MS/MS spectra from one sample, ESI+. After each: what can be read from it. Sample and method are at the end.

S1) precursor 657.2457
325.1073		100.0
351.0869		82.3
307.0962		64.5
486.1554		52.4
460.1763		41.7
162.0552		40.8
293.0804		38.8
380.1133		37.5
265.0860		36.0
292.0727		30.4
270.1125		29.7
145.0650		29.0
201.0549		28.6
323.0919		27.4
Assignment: C36H37N2O10+; most likely C36H36N2O10 as [M+H]+. No structure assigned. Retention time: 9.1 min.
Possible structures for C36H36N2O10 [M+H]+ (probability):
- COc1cc(C2Oc3c(OC)cc(C=CC(=O)NCC(O)c4ccc(O)cc4)cc3C2C(=O)NCC(O)c2ccc(O)cc2)ccc1O (in silico): 17%
- other: 83%

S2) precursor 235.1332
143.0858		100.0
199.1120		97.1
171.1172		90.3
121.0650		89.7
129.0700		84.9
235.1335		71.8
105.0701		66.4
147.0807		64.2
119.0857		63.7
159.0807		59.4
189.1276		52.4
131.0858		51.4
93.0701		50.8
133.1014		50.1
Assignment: Composition C14H19O3+; not identified further. Retention time: 8.9 min.

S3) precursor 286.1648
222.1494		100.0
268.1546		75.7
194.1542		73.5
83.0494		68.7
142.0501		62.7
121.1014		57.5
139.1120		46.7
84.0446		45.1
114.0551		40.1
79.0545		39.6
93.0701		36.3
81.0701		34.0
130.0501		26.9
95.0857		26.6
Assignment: C14H24NO5+; most likely C14H23NO5 as [M+H]+. No structure assigned. Retention time: 9.2 min.

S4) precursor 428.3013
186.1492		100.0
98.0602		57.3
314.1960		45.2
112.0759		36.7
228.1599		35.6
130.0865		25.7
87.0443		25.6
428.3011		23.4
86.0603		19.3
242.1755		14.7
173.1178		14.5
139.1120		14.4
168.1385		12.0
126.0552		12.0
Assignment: Best ion formula, uncertain: C23H42NO6+. Retention time: 9.3 min.

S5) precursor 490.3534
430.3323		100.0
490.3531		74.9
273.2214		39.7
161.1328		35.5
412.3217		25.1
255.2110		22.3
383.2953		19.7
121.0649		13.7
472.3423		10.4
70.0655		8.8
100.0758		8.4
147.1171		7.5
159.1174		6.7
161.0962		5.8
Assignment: Composition C29H48NO5+; not identified further. Class: Steroids and steroid derivatives. Retention time: 9.1 min.

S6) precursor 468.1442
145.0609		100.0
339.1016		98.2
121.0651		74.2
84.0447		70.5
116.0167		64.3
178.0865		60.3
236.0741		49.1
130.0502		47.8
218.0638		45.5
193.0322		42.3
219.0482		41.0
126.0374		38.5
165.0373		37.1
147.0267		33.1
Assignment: C20H26N3O8S+; most likely C20H25N3O8S as [M+H]+. No structure assigned. Retention time: 9.3 min.

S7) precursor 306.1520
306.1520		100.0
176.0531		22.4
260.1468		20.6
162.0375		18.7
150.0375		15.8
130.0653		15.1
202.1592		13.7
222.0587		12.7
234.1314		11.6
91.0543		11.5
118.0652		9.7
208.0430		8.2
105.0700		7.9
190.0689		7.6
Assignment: Composition C17H24NO2S+; not identified further. Another ion of the same compound would help confirm this. Retention time: 9.1 min.

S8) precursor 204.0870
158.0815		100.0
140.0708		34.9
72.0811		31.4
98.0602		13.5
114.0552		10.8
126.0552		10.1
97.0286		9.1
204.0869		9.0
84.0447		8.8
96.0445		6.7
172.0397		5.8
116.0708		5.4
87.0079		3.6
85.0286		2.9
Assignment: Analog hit: a known compound | CC(NC(CC(=O)O)C(=O)O)C(=O)O | [M+H]+ | delta -1.9793 | +CH2 -O. Formula C8H13NO5, [M+H]+. The scaffold is a hypothesis. Retention time: 9.2 min.

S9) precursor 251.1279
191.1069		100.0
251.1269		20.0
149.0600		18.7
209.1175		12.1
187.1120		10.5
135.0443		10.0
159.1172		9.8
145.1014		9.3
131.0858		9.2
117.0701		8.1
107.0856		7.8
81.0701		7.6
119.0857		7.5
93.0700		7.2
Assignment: C14H19O4+; most likely C14H18O4 as [M+H]+. No structure assigned. Retention time: 9.1 min.

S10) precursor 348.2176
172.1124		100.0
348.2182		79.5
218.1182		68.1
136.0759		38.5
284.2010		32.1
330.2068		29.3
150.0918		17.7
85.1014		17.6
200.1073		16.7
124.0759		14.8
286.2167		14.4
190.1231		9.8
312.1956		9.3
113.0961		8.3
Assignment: Composition C20H30NO4+; not identified further. Retention time: 9.1 min.

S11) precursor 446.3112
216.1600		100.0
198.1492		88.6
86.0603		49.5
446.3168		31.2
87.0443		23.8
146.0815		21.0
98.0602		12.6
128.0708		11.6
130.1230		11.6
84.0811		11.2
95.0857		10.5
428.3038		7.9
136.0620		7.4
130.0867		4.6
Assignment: Best ion formula, uncertain: C23H44NO7+. Retention time: 9.0 min.

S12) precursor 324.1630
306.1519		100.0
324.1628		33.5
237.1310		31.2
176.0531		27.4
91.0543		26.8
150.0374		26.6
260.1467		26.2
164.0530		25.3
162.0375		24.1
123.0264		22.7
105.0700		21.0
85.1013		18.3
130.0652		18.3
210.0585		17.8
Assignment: Composition C17H26NO3S+; not identified further. Retention time: 9.1 min.

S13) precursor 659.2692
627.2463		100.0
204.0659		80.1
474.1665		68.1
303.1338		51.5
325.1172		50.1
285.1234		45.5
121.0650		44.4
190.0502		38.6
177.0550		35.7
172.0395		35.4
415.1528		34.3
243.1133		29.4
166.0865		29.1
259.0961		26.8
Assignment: C35H39N4O9+; most likely C35H38N4O9 as [M+H]+. No structure assigned. Retention time: 9.1 min.
Possible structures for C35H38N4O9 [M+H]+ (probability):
- COC(=O)C1C(=O)c2c([nH]c(Cc3[nH]c(C=O)c(C)c3CCO)c2C)C1c1[nH]c(C=C2NC(=O)C(C3CO3)=C2C)c(C)c1CCC(=O)O (in silico): 14%
- other: 86%

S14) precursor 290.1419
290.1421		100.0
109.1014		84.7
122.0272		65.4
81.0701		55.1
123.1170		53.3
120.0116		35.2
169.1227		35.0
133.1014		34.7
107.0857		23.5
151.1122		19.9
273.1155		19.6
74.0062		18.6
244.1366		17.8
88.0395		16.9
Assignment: C13H24NO4S+; most likely C13H23NO4S as [M+H]+. No structure assigned. Retention time: 9.0 min.

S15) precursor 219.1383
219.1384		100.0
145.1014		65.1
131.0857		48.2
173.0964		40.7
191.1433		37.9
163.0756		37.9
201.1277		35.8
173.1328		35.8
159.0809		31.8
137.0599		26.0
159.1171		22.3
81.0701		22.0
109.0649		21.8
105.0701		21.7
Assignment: Composition C14H19O2+; not identified further. Retention time: 9.0 min.

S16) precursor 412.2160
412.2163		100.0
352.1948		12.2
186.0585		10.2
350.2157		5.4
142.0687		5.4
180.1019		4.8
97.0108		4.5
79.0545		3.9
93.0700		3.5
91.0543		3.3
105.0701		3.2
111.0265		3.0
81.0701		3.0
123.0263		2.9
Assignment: Composition C21H34NO5S+; not identified further. Retention time: 9.3 min.

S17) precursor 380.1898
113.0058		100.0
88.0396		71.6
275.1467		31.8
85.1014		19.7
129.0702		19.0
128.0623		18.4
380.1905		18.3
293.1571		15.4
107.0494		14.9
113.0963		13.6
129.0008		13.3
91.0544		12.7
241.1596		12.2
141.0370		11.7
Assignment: Best ion formula, uncertain: C20H30NO4S+. Retention time: 8.9 min.

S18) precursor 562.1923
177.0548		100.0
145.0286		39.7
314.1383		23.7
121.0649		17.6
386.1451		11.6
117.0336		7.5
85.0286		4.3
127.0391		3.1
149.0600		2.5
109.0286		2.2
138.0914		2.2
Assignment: C27H32NO12+; most likely C27H31NO12 as [M+H]+. No structure assigned. Retention time: 9.4 min.

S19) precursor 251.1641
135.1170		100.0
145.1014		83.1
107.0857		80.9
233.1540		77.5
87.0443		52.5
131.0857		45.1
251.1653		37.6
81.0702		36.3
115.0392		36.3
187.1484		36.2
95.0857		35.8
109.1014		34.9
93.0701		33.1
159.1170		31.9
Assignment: Composition C15H23O3+; not identified further. Retention time: 9.0 min.

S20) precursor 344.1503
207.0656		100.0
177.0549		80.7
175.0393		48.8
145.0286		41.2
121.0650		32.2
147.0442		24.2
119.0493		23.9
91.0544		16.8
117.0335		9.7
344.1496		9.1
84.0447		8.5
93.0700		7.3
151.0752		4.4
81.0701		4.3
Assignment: Composition C19H22NO5+; not identified further. Retention time: 9.3 min.

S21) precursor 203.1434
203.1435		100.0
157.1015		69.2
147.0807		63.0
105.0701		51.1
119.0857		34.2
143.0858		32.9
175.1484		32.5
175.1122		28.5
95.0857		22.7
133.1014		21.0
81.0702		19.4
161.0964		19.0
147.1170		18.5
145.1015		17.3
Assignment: Composition C14H19O+; not identified further. Retention time: 9.1 min.

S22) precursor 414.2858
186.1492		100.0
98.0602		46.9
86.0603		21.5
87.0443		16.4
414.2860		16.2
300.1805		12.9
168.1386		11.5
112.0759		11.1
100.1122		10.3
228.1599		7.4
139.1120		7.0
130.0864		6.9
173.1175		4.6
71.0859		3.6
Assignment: C22H40NO6+; most likely C22H39NO6 as [M+H]+. No structure assigned. Retention time: 8.9 min.

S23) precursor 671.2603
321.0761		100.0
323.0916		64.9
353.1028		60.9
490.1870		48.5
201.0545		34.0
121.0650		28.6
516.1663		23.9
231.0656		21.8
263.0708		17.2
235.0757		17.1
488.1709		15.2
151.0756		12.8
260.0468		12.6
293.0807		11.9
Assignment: C37H39N2O10+; most likely C37H38N2O10 as [M+H]+. No structure assigned. Retention time: 9.1 min.

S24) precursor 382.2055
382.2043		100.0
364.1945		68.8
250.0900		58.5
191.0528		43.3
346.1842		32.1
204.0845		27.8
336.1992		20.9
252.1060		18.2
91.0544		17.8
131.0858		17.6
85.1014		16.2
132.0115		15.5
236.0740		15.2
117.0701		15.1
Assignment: Best ion formula, uncertain: C20H32NO4S+. Retention time: 9.3 min.

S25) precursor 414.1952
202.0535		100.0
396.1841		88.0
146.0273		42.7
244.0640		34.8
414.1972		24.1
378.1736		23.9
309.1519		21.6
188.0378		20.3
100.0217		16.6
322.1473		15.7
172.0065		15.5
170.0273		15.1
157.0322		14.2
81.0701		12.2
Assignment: Composition C20H32NO6S+; not identified further. Retention time: 9.1 min.

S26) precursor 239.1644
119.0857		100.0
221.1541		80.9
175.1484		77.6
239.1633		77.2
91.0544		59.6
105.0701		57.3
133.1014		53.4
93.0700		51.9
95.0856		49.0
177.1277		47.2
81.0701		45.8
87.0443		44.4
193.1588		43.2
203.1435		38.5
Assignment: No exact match. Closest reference: 5-hydroxyculmorin, CC1(C)C(O)CCC2(C)C3C(O)CC2(C)C(O)C31 ([M+H-H2O]+ 237.1849), shifted by +1.9793 (+O -CH2). Ion formula C14H23O3+. The scaffold is a hypothesis. Retention time: 9.4 min.

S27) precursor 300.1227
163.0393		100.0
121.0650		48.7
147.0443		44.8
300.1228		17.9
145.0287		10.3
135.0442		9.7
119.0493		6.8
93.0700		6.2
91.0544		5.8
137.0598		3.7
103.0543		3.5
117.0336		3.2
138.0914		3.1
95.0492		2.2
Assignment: Formula C17H17NO4, ion [M+H]+. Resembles n-trans-caffeoyltyramine (C(=Cc1ccc(O)c(O)c1)C(=O)NCCc1ccc(O)cc1) but not peak for peak; possibly an isomer. Retention time: 9.0 min.

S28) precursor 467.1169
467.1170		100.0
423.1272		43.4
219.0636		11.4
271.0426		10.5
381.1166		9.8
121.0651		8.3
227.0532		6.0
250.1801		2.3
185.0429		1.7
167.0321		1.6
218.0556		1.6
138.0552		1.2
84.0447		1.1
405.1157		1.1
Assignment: C19H24NaO12+; most likely C19H24O12 as [M+Na]+. No structure assigned. Class: Organooxygen compounds. Retention time: 8.9 min.

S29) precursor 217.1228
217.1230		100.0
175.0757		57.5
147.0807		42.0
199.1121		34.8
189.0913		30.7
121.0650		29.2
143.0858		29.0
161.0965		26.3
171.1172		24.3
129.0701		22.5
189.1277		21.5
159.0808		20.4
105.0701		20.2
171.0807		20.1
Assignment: Composition C14H17O2+; not identified further. Retention time: 8.9 min.

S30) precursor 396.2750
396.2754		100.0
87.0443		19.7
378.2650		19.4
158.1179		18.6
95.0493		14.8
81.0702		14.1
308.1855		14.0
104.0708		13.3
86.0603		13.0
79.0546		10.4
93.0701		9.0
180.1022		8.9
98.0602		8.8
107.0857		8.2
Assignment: Composition C22H38NO5+; not identified further. Retention time: 9.0 min.

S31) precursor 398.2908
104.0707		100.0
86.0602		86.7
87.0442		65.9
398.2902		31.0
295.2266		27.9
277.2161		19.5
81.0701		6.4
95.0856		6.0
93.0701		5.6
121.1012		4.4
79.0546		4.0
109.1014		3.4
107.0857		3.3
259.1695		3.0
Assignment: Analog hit: FA 16:1 amide of gamma-aminobutyric acid | [M+H]+ | delta +58.0055 | +C2H2O2. Formula C22H39NO5, [M+H]+. The formula is firmer than the structure. Retention time: 9.3 min.

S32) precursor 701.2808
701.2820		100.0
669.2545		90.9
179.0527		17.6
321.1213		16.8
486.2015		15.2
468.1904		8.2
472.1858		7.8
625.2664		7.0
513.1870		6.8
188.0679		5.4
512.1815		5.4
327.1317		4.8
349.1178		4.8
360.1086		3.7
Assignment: C35H42N4NaO10+; most likely C35H42N4O10 as [M+Na]+. No structure assigned. Class: Tetrapyrroles and derivatives. Retention time: 8.9 min.
Possible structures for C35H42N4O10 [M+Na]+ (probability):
- Hv-NCC-1, COC(=O)C1C(=O)c2c([nH]c(Cc3[nH]c(C=O)c(C)c3CCO)c2C)C1c1[nH]c(CC2NC(=O)C(C(O)CO)=C2C)c(C)c1CCC(=O)O: 40%
- other: 60%

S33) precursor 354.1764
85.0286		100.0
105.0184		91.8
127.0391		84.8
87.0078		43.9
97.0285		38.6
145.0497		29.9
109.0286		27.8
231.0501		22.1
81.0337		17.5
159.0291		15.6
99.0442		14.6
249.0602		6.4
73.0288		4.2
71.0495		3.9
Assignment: C14H28NO9+; most likely C14H24O9 as [M+NH4]+. No structure assigned. Retention time: 9.4 min.
Possible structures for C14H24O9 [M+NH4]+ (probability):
- CC(C)CCOC1OC(COC(=O)CC(=O)O)C(O)C(O)C1O (in silico): 7%
- CCCCCOC1OC(COC(=O)CC(=O)O)C(O)C(O)C1O (in silico): 5%
- other: 88%

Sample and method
Organism or sample type: Solanum lycopersicum
Instrument: Q Exactive
Run details: extract: methanol-water (1:1); method: Scherzo column, positive ESI, Q Exactive; material: Skin
Dataset: Tomato Endophyte Positive Mode
